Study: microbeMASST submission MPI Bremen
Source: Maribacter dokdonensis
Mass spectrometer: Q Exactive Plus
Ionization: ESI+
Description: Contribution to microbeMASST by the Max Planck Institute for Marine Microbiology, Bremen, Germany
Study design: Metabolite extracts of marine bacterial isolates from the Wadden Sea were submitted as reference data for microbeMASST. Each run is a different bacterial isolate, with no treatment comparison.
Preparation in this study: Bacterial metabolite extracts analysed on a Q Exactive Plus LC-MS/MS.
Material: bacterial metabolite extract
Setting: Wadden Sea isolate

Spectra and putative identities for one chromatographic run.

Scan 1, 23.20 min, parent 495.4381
peaks = [(55.0547, 16, "C4H7+"), (57.0704, 89, "C4H9+"), (67.0546, 31, "C5H7+"), (69.0702, 49, "C5H9+"), (71.0858, 84, "C5H11+"), (81.0701, 88, "C6H9+"), (83.0857, 69, "C6H11+"), (85.0650, 4), (85.1013, 51, "C6H13+"), (95.0855, 100, "C7H11+"), (97.1012, 80, "C7H13+"), (109.1010, 74, "C8H13+"), (111.1166, 39, "C8H15+"), (123.1164, 60, "C9H15+"), (125.1326, 5, "C9H17+"), (137.1318, 24, "C10H17+"), (151.1474, 6, "C11H19+"), (179.1791, 4), (327.0782, 4), (383.1382, 13), (439.2014, 14), (495.4386, 56, "precursor")]
ID: Composition C31H59O4+; not identified further. Confidence 1.00.

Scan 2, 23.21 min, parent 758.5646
peaks = [(55.0548, 3), (57.0704, 3), (58.0656, 14, "C3H8N+"), (67.0545, 7, "C5H7+"), (69.0702, 9, "C5H9+"), (81.0701, 14, "C6H9+"), (83.0857, 12, "C6H11+"), (86.0965, 5, "C5H12N+"), (95.0855, 18, "C7H11+"), (97.1012, 9, "C7H13+"), (109.1010, 11, "C8H13+"), (111.1167, 4), (121.1008, 8, "C9H13+"), (123.1165, 4, "C9H15+"), (135.1163, 8, "C10H15+"), (149.1319, 4), (184.0725, 100, "C5H15NO4P+"), (265.2511, 5, "C18H33O+"), (603.5317, 40, "C39H71O4+"), (617.5466, 10)]
ID: Composition C42H81NO8P+; not identified further. Confidence 0.98.

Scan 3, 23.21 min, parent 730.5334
peaks = [(55.0548, 6, "C4H7+"), (57.0705, 5, "C4H9+"), (59.0497, 7, "C3H7O+"), (67.0546, 10, "C5H7+"), (69.0702, 14, "C5H9+"), (81.0701, 23, "C6H9+"), (83.0857, 19, "C6H11+"), (86.0966, 6, "C5H12N+"), (95.0856, 23, "C7H11+"), (97.1012, 16, "C7H13+"), (107.0855, 5, "C8H11+"), (109.1010, 15, "C8H13+"), (111.1167, 11, "C8H15+"), (121.1009, 12, "C9H13+"), (123.1164, 5, "C9H15+"), (135.1163, 11, "C10H15+"), (149.1320, 7, "C11H17+"), (184.0725, 100, "C5H15NO4P+"), (247.2412, 5, "C18H31+"), (251.2359, 10, "C17H31O+"), (265.2513, 11, "C18H33O+"), (589.5162, 87, "C38H69O4+")]
ID: Composition C40H77NO8P+; not identified further. Confidence 1.00.

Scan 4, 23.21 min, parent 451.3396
peaks = [(67.0546, 13, "C5H7+"), (69.0702, 11, "C5H9+"), (81.0702, 19, "C6H9+"), (83.0856, 10, "C6H11+"), (95.0855, 100, "C7H11+"), (97.1012, 11, "C7H13+"), (107.0853, 4, "C8H11+"), (109.1010, 14, "C8H13+"), (121.1008, 10, "C9H13+"), (123.1164, 8, "C9H15+"), (135.1160, 8, "C10H15+"), (141.0902, 3), (159.1010, 7, "C8H15O3+"), (451.3397, 8, "precursor")]
ID: Composition C27H47O5+; not identified further. May be an in-source fragment. Confidence 0.96.

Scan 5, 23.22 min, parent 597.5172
peaks = [(70.0655, 30, "C4H8N+"), (115.0863, 100, "C5H11N2O+"), (116.0703, 7, "C5H10NO2+"), (133.0965, 4), (319.2727, 6, "C20H35N2O+"), (333.2882, 4), (337.2832, 13, "C20H37N2O2+"), (338.2672, 7, "C20H36NO3+"), (351.2983, 8), (352.2833, 4, "C21H38NO3+"), (355.2934, 7), (369.3093, 4, "C21H41N2O3+")]
ID: Composition C35H69N2O5+; not identified further. Likely class: Carboxylic acids and derivatives. Confidence 1.00.

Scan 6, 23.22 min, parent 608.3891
peaks = [(57.0704, 11, "C4H9+"), (67.0546, 16, "C5H7+"), (71.0858, 10, "C5H11+"), (81.0700, 9, "C6H9+"), (83.0857, 11, "C6H11+"), (85.1013, 8, "C6H13+"), (95.0856, 15, "C7H11+"), (97.1012, 6, "C7H13+"), (109.1010, 50, "C8H13+"), (124.0060, 13), (155.1058, 14, "C9H15O2+"), (173.1164, 22, "C9H17O3+"), (184.0726, 19, "C5H15NO4P+"), (198.1477, 6, "C11H20NO2+"), (239.2359, 11, "C16H31O+"), (250.2516, 15, "C17H32N+"), (332.2238, 54), (350.2343, 54), (467.3708, 100, "C28H51O5+"), (496.2659, 9, "C22H43NO9P+"), (554.4223, 5), (572.4315, 6)]
ID: Composition C30H59NO9P+; not identified further. Confidence 0.96.

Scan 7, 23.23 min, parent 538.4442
peaks = [(57.0704, 5, "C4H9+"), (67.0545, 4, "C5H7+"), (69.0702, 7, "C5H9+"), (76.0396, 100, "C2H6NO2+"), (81.0701, 8, "C6H9+"), (83.0858, 10, "C6H11+"), (95.0856, 7, "C7H11+"), (97.0651, 3), (97.1011, 10, "C7H13+"), (107.0856, 4), (109.1011, 8, "C8H13+"), (111.1169, 4, "C8H15+"), (121.1009, 14, "C9H13+"), (123.1165, 7, "C9H15+"), (135.1162, 12, "C10H15+"), (149.1318, 7, "C11H17+"), (205.1943, 11, "C15H25+"), (219.2094, 5, "C16H27+"), (223.2045, 16, "C15H27O+"), (237.2199, 7, "C16H29O+"), (298.2360, 20, "C17H32NO3+"), (312.2513, 12)]
ID: Composition C32H60NO5+; not identified further. Confidence 1.00.

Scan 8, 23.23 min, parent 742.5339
peaks = [(57.0704, 9, "C4H9+"), (67.0546, 24, "C5H7+"), (69.0702, 19, "C5H9+"), (81.0701, 43, "C6H9+"), (83.0858, 22, "C6H11+"), (95.0855, 50, "C7H11+"), (97.0648, 12, "C6H9O+"), (97.1012, 22, "C7H13+"), (109.1010, 31, "C8H13+"), (121.1011, 16, "C9H13+"), (123.1165, 18, "C9H15+"), (133.1006, 9, "C10H13+"), (135.1163, 11, "C10H15+"), (149.1321, 9, "C11H17+"), (161.1318, 10, "C12H17+"), (184.0728, 35, "C5H15NO4P+"), (245.2254, 9, "C18H29+"), (265.2508, 15), (306.2779, 12, "C20H36NO+"), (339.2878, 100, "C21H39O3+"), (393.2986, 11, "C24H41O4+"), (601.5159, 67, "C39H69O4+")]
ID: Composition C41H77NO8P+; not identified further. Likely class: Glycerophospholipids. Confidence 1.00.

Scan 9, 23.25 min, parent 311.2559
peaks = [(55.0548, 16, "C4H7+"), (57.0340, 27, "C3H5O+"), (57.0704, 20, "C4H9+"), (67.0546, 28, "C5H7+"), (69.0702, 50, "C5H9+"), (71.0858, 19, "C5H11+"), (81.0701, 46, "C6H9+"), (83.0857, 43, "C6H11+"), (93.0698, 12, "C7H9+"), (95.0855, 33, "C7H11+"), (97.1012, 34, "C7H13+"), (107.0854, 13, "C8H11+"), (109.1010, 22, "C8H13+"), (111.1166, 9, "C8H15+"), (121.1008, 30, "C9H13+"), (123.1166, 14, "C9H15+"), (125.0956, 5, "C8H13O+"), (135.1164, 29, "C10H15+"), (137.1320, 5, "C10H17+"), (149.1320, 12, "C11H17+"), (219.2102, 9, "C16H27+ (C3H8O3 lost)"), (311.2564, 100, "precursor")]
ID: Composition C19H35O3+; not identified further. Confidence 1.00.

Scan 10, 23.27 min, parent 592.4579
peaks = [(57.0703, 5, "C4H9+"), (67.0546, 3), (69.0702, 7, "C5H9+"), (71.0858, 3), (81.0700, 7, "C6H9+"), (83.0858, 9, "C6H11+"), (95.0856, 9, "C7H11+"), (97.1015, 6, "C7H13+"), (109.1011, 12, "C8H13+"), (123.1168, 5, "C9H15+"), (124.0061, 33, "C2H6NO3S+"), (137.1322, 3), (320.2239, 64, "C16H34NO3S+"), (334.2396, 100, "C17H36NO3S+"), (338.2346, 28, "C16H36NO4S+"), (352.2504, 40, "C17H38NO4S+"), (451.3394, 4), (556.4365, 17, "C32H62NO4S+ (2 H2O lost)"), (574.4470, 8, "C32H64NO5S+ (H2O lost)")]
ID: C32H66NO6S+; most likely C32H65NO6S as [M+H]+. No structure assigned. Confidence 0.94.
Structure candidates for C32H65NO6S [M+H]+, most likely first: CC(C)CCCCCCCCCCCC(O)C(CS(=O)(=O)O)NC(=O)C(O)CCCCCCCCCCC(C)C, p=23%; CCCCCCCCCCCCCCC(O)C(CS(=O)(=O)O)NC(=O)C(O)CCCCCCCCCCCCC, p=3%; none of these, p=74%

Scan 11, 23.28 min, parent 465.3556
peaks = [(57.0704, 8, "C4H9+"), (67.0547, 50, "C5H7+"), (69.0703, 18, "C5H9+"), (81.0702, 20, "C6H9+"), (83.0857, 22, "C6H11+"), (89.0599, 7), (93.0700, 10, "C7H9+"), (95.0856, 22, "C7H11+"), (97.1012, 11, "C7H13+"), (107.0854, 6, "C8H11+"), (109.1010, 100, "C8H13+"), (111.0804, 6, "C7H11O+"), (119.0853, 7, "C9H11+"), (121.1007, 15, "C9H13+"), (123.1163, 6, "C9H15+"), (135.1162, 12, "C10H15+"), (137.0956, 8, "C9H13O+"), (137.1320, 7, "C10H17+"), (149.1319, 6, "C11H17+"), (155.1055, 10, "C9H15O2+"), (173.1166, 16, "C9H17O3+"), (465.3558, 11, "precursor")]
ID: Tentative composition C28H49O5+. May be an in-source fragment. Confidence 0.85.

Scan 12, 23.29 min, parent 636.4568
peaks = [(57.0704, 12, "C4H9+"), (67.0546, 4), (69.0703, 8, "C5H9+"), (71.0859, 12, "C5H11+"), (81.0701, 16, "C6H9+"), (83.0857, 15, "C6H11+"), (85.1013, 7, "C6H13+"), (95.0856, 20, "C7H11+"), (97.1012, 22, "C7H13+"), (109.1010, 17, "C8H13+"), (111.1167, 12, "C8H15+"), (123.1165, 15, "C9H15+"), (137.1319, 7, "C10H17+"), (495.4392, 100, "C31H59O4+")]
ID: PE 28:0, C33H66NO8P, [M+H]+; phosphatidylethanolamine by its class-specific fragments. Only the total of carbons and double bonds is known.

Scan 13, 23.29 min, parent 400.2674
peaks = [(57.0705, 4), (69.0705, 4), (74.0968, 4), (76.0396, 100, "C2H6NO2+"), (81.0705, 4), (83.0857, 16, "C6H11+"), (85.0285, 3), (95.0857, 6, "C7H11+"), (97.1009, 5, "C7H13+"), (107.0854, 5, "C8H11+"), (109.1010, 4), (111.1164, 9, "C8H15+"), (121.1007, 13, "C9H13+"), (123.1165, 12, "C9H15+"), (128.9112, 3), (133.0854, 4), (135.1164, 14, "C10H15+"), (149.1322, 6, "C11H17+"), (205.1944, 13, "C15H25+"), (223.2049, 13, "C15H27O+"), (298.2368, 15, "C17H32NO3+"), (311.2932, 60)]
ID: C21H38NO6+; most likely C21H37NO6 as [M+H]+. No structure assigned. Confidence 0.90.

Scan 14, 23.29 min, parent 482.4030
peaks = [(57.0703, 4), (67.0546, 3), (71.0857, 9, "C5H11+"), (74.0967, 4), (83.0856, 4), (89.0598, 100), (95.0856, 6, "C7H11+"), (109.1012, 10, "C8H13+"), (110.1045, 5), (133.0853, 61), (154.1219, 4, "C9H16NO+"), (177.1117, 15), (283.1735, 16, "C12H27O7+")]
ID: C25H56NO7+; most likely C25H52O7 as [M+NH4]+. No structure assigned. Confidence 0.91.
Structure candidates for C25H52O7 [M+NH4]+, most likely first: CCCCCCCCCCCCCOCCOCCOCCOCCOCCOCCO, p=21%; CCCCCCCCCCCC(C)OCCOCCOCCOCCOCCOCCO (in silico), p=12%; CC(C)CCCCCCCCCCOCCOCCOCCOCCOCCOCCO, p=3%; none of these, p=64%

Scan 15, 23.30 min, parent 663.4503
peaks = [(439.2015, 14, "C26H32O4P+"), (495.2640, 62, "C30H40O4P+"), (551.3264, 100, "C34H48O4P+"), (607.3885, 45, "C38H56O4P+ (C4H8 lost)"), (663.4495, 9, "precursor")]
ID: [M+H]+, C42H63O4P, c1(OP(=O)(Oc2ccc(C(C)(C)C)cc2C(C)(C)C)Oc2ccc(C(C)(C)C)cc2C(C)(C)C)ccc(C(C)(C)C)cc1C(C)(C)C, Tris(2,4-di-tert-butylphenyl)phosphate [level 2]

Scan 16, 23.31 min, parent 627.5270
peaks = [(70.0655, 19, "C4H8N+"), (115.0864, 100, "C5H11N2O+"), (116.0703, 8, "C5H10NO2+"), (133.0966, 3), (159.0756, 3), (333.2890, 8, "C21H37N2O+"), (351.2990, 21, "C21H39N2O2+"), (352.2830, 13, "C21H38NO3+"), (369.3094, 8, "C21H41N2O3+")]
ID: C36H71N2O6+; most likely C36H70N2O6 as [M+H]+. No structure assigned. Confidence 0.92.

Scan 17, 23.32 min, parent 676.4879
peaks = [(57.0704, 8, "C4H9+"), (67.0546, 9, "C5H7+"), (69.0702, 8, "C5H9+"), (71.0860, 8, "C5H11+"), (81.0701, 16, "C6H9+"), (83.0858, 10, "C6H11+"), (85.1013, 4, "C6H13+"), (95.0856, 19, "C7H11+"), (97.1013, 8, "C7H13+"), (109.1012, 8, "C8H13+"), (111.1166, 4, "C8H15+"), (121.1007, 6, "C9H13+"), (123.1163, 10, "C9H15+"), (135.1161, 6, "C10H15+"), (155.0098, 6, "C3H8O5P+"), (184.0726, 100, "C5H15NO4P+"), (237.2196, 5), (239.1626, 11), (240.1666, 5), (521.4150, 7), (535.4714, 48, "C34H63O4+"), (676.4915, 17, "precursor")]
ID: Composition C36H71NO8P+; not identified further. Likely class: Glycerophospholipids. Confidence 1.00.

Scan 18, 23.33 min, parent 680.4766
peaks = [(57.0704, 5, "C4H9+"), (74.0968, 28), (97.1014, 3), (184.0731, 16, "C5H15NO4P+"), (247.0446, 3), (327.2513, 6), (341.2682, 5), (362.3745, 3), (421.2650, 5), (422.2697, 4), (439.2020, 18, "C26H32O4P+"), (495.2632, 100, "C30H40O4P+"), (511.2442, 12), (512.2446, 30), (513.7918, 3), (539.4880, 5), (551.3257, 68, "C34H48O4P+"), (593.4554, 3), (606.3812, 4), (607.3869, 19)]
ID: Composition C42H67NO4P+; not identified further. Another ion of the same compound would help confirm this. Confidence 0.93.

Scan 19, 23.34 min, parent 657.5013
peaks = [(60.0449, 9, "C2H6NO+"), (81.0702, 8, "C6H9+"), (83.0859, 9, "C6H11+"), (97.1013, 4, "C7H13+"), (106.0499, 45, "C3H8NO3+"), (109.1011, 3), (121.1007, 4), (123.1165, 8, "C9H15+"), (135.1163, 9, "C10H15+"), (145.0601, 100, "C5H9N2O3+"), (163.0707, 4, "C5H11N2O4+"), (219.2094, 16, "C16H27+"), (237.2204, 35, "C16H29O+"), (266.2466, 66, "C17H32NO+"), (284.2579, 7, "C17H34NO2+"), (294.2411, 51, "C18H32NO2+"), (312.2516, 11, "C18H34NO3+"), (381.2728, 37, "C21H37N2O4+"), (399.2841, 18, "C21H39N2O5+")]
ID: C36H69N2O8+; most likely C36H68N2O8 as [M+H]+. No structure assigned. Confidence 0.96.
Structure candidates for C36H68N2O8 [M+H]+, most likely first: CC(C)CCCCCCCCCCC(CC(=O)NCC(=O)NC(CO)C(=O)O)OC(=O)CC(O)CCCCCCCCCC(C)C (in silico), p=19%; none of these, p=81%

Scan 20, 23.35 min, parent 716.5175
peaks = [(55.0548, 5, "C4H7+"), (57.0704, 5, "C4H9+"), (67.0546, 13, "C5H7+"), (69.0702, 17, "C5H9+"), (81.0701, 24, "C6H9+"), (83.0857, 19, "C6H11+"), (93.0700, 5, "C7H9+"), (95.0856, 29, "C7H11+"), (97.1012, 17, "C7H13+"), (107.0855, 5, "C8H11+"), (109.1011, 16, "C8H13+"), (111.1166, 9, "C8H15+"), (121.1009, 16, "C9H13+"), (123.1165, 9, "C9H15+"), (135.1163, 16, "C10H15+"), (137.1318, 7, "C10H17+"), (149.1319, 9, "C11H17+"), (184.0726, 12, "C5H15NO4P+"), (237.2203, 7, "C16H29O+"), (251.2358, 11, "C17H31O+"), (265.2516, 8, "C18H33O+"), (575.5009, 100, "C37H67O4+")]
ID: Composition C39H75NO8P+; not identified further. Confidence 1.00.

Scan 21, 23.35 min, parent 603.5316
peaks = [(55.0548, 28, "C4H7+"), (57.0704, 22, "C4H9+"), (67.0546, 46, "C5H7+"), (69.0702, 77, "C5H9+"), (71.0859, 14, "C5H11+"), (79.0545, 10, "C6H7+"), (81.0701, 75, "C6H9+"), (83.0857, 67, "C6H11+"), (85.1014, 12, "C6H13+"), (93.0699, 19, "C7H9+"), (95.0855, 100, "C7H11+"), (97.1012, 52, "C7H13+"), (107.0853, 16, "C8H11+"), (109.1010, 51, "C8H13+"), (111.1166, 20, "C8H15+"), (113.0959, 9, "C7H13O+"), (121.1009, 37, "C9H13+"), (123.1164, 21, "C9H15+"), (135.1162, 29, "C10H15+"), (149.1318, 20, "C11H17+"), (265.2512, 19, "C18H33O+"), (603.5359, 22, "precursor")]
ID: Composition C39H71O4+; not identified further. Likely class: Glycerolipids. Confidence 1.00.

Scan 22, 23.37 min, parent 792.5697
peaks = [(57.0705, 9, "C4H9+"), (67.0546, 11, "C5H7+"), (67.9137, 6), (69.0702, 10, "C5H9+"), (81.0700, 26, "C6H9+"), (83.0857, 9, "C6H11+"), (85.1016, 7, "C6H13+"), (95.0854, 32, "C7H11+"), (97.1011, 6, "C7H13+"), (104.0703, 14), (109.1010, 8, "C8H13+"), (121.0280, 12, "C7H5O2+"), (130.1585, 23), (135.1159, 7, "C10H15+"), (184.0731, 12, "C5H15NO4P+"), (196.0594, 6, "C9H10NO4+"), (228.7905, 5), (259.7921, 6), (265.2516, 30, "C18H33O+"), (339.2915, 7), (603.5317, 100, "C39H71O4+"), (616.5520, 9, "C36H74NO6+")]
ID: Composition C42H83NO10P+; not identified further. Confidence 0.98.

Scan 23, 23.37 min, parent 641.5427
peaks = [(70.0655, 19, "C4H8N+"), (115.0864, 100, "C5H11N2O+"), (116.0703, 9, "C5H10NO2+"), (133.0967, 4), (159.0758, 4, "C6H11N2O3+"), (347.3042, 7, "C22H39N2O+"), (351.2989, 6, "C21H39N2O2+"), (352.2824, 3), (365.3145, 14, "C22H41N2O2+"), (366.2983, 9, "C22H40NO3+"), (383.3250, 7, "C22H43N2O3+")]
ID: C37H73N2O6+; most likely C37H72N2O6 as [M+H]+. No structure assigned. Likely class: Carboxylic acids and derivatives. Confidence 0.92.
Structure candidates for C37H72N2O6 [M+H]+, most likely first: CC(C)CCCCCCCCCCCC(CC(=O)NC(CCCN)C(=O)O)OC(=O)CC(O)CCCCCCCCCC(C)C (in silico), p=12%; CC(C)CCCCCCCCCCCC(O)CC(=O)NC(CCCN)C(=O)OC(CCCCCCCCCC(C)C)CC(=O)O (in silico), p=4%; none of these, p=84%

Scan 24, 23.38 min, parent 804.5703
peaks = [(56.0500, 12, "C3H6N+"), (57.0703, 5, "C4H9+"), (67.0545, 6, "C5H7+"), (67.9103, 4), (69.0702, 12, "C5H9+"), (81.0700, 13, "C6H9+"), (83.0859, 6, "C6H11+"), (95.0856, 16, "C7H11+"), (97.1012, 11, "C7H13+"), (104.0705, 100, "C4H10NO2+"), (109.1008, 14, "C8H13+"), (111.1165, 4), (121.1009, 4, "C9H13+"), (135.1162, 11, "C10H15+"), (149.1315, 3), (184.0726, 16, "C5H15NO4P+"), (265.2514, 15, "C18H33O+"), (603.5323, 55, "C39H71O4+")]
ID: C43H83NO10P+; most likely C43H82NO10P as [M+H]+. No structure assigned. Confidence 0.92.
Structure candidates, most likely first: CCCCCCCCC=CCCCCCCCC(=O)OCC(COP(=O)(O)OCC(N)(CO)CO)OC(=O)CCCCCCCC=CCCCCCCCC as [M+H]+, p=30%; CCCCCCCCC=CCCCCCCCC(=O)OCC(COP(=O)(O)OCC(C)C(=O)O)OC(=O)CCCCCCCC=CCCCCCCCC as [M+NH4]+, p=5%; none of these, p=65%

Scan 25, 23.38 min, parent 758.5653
peaks = [(55.0547, 4), (58.0656, 13, "C3H8N+"), (67.0546, 7, "C5H7+"), (69.0703, 10, "C5H9+"), (81.0701, 13, "C6H9+"), (83.0857, 10, "C6H11+"), (86.0965, 4, "C5H12N+"), (95.0856, 16, "C7H11+"), (97.1011, 9, "C7H13+"), (109.1010, 10, "C8H13+"), (111.1165, 4), (121.1006, 7, "C9H13+"), (123.1164, 4), (135.1163, 8, "C10H15+"), (149.1320, 3), (184.0726, 100, "C5H15NO4P+"), (265.2510, 3), (603.5320, 40, "C39H71O4+"), (617.5458, 10)]
ID: Composition C42H81NO8P+; not identified further. Confidence 0.98.
